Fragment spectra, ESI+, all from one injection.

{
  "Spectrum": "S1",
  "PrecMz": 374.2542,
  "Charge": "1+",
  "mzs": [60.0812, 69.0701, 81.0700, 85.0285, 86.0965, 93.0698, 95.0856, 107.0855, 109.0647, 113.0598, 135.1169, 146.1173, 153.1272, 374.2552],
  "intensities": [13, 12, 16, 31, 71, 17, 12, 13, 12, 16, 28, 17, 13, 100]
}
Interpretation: acylcarnitine; CAR 12:1;O2; C19H35NO6; [M+H]+. RT 253 s.
Peak assignments: 374.2552: precursor; 153.1272: C10H17O+; 146.1173: C7H16NO2+; 135.1169: C10H15+; 113.0598: C6H9O2+; 109.0647: C7H9O+; 107.0855: C8H11+; 95.0856: C7H11+; 93.0698: C7H9+; 86.0965: C5H12N+; 85.0285: C4H5O2+; 81.0700: C6H9+; 69.0701: C5H9+; 60.0812: C3H10N+

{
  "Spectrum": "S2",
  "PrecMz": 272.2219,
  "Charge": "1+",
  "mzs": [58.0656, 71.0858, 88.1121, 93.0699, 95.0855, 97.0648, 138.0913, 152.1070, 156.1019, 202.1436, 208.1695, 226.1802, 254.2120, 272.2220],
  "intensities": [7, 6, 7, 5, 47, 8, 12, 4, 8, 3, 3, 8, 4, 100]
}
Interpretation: Ion C15H30NO3+, likely [M+H]+ of C15H29NO3; structure open. Estimated probability 0.94. RT 254 s.
Peak assignments: 272.2220: precursor; 254.2120: C15H28NO2+ loss of H2O; 226.1802: C13H24NO2+ loss of C2H6O; 208.1695: C13H22NO+ loss of C2H8O2; 202.1436: C10H20NO3+ loss of C5H10; 156.1019: C8H14NO2+; 138.0913: C8H12NO+; 97.0648: C6H9O+; 95.0855: C7H11+; 93.0699: C7H9+; 88.1121: C5H14N+; 71.0858: C5H11+; 58.0656: C3H8N+

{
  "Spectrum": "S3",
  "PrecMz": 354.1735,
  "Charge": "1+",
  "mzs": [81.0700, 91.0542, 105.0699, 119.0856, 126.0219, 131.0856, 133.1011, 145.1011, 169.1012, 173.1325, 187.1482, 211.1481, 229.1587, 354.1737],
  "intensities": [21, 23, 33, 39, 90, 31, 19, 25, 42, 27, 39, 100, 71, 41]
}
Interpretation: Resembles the [M+H]+ spectrum of FA 20:5 amide of taurine (m/z 410.2360); the precursor differs by -C4H8. 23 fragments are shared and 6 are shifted. That gives C18H27NO4S ([M+H]+). The scaffold is a hypothesis. RT 256 s.
Peak assignments: 354.1737: precursor; 229.1587: C16H21O+; 211.1481: C16H19+; 187.1482: C14H19+; 173.1325: C13H17+; 169.1012: C13H13+; 145.1011: C11H13+; 126.0219: C2H8NO3S+; 119.0856: C9H11+; 105.0699: C8H9+; 91.0542: C7H7+; 81.0700: C6H9+

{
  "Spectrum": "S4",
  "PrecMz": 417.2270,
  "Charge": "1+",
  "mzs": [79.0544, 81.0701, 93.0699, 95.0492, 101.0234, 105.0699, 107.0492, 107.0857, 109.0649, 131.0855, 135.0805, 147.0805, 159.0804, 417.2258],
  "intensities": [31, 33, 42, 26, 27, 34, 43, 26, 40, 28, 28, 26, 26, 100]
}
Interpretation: Best ion formula, uncertain: C24H33O6+. Another ion of the same compound would help confirm this. Estimated probability 0.71. RT 257 s.
Peak assignments: 417.2258: precursor; 159.0804: C11H11O+; 147.0805: C10H11O+; 135.0805: C9H11O+; 109.0649: C7H9O+; 107.0857: C8H11+; 107.0492: C7H7O+; 105.0699: C8H9+; 101.0234: C4H5O3+; 95.0492: C6H7O+; 93.0699: C7H9+; 81.0701: C6H9+; 79.0544: C6H7+

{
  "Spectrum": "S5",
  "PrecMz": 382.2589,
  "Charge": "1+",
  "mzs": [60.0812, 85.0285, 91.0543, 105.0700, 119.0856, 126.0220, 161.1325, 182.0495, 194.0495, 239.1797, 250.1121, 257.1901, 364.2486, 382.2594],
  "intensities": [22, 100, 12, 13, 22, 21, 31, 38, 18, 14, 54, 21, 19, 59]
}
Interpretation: Lipid: CAR 14:3;O (C21H35NO5, [M+H]+). RT 258 s.
Peak assignments: 382.2594: precursor; 364.2486: C21H34NO4+ loss of H2O; 257.1901: C18H25O+; 239.1797: C18H23+; 161.1325: C12H17+; 119.0856: C9H11+; 105.0700: C8H9+; 91.0543: C7H7+; 85.0285: C4H5O2+; 60.0812: C3H10N+

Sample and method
Source given for the study: environmental samples
Acquired on: Q Exactive
Study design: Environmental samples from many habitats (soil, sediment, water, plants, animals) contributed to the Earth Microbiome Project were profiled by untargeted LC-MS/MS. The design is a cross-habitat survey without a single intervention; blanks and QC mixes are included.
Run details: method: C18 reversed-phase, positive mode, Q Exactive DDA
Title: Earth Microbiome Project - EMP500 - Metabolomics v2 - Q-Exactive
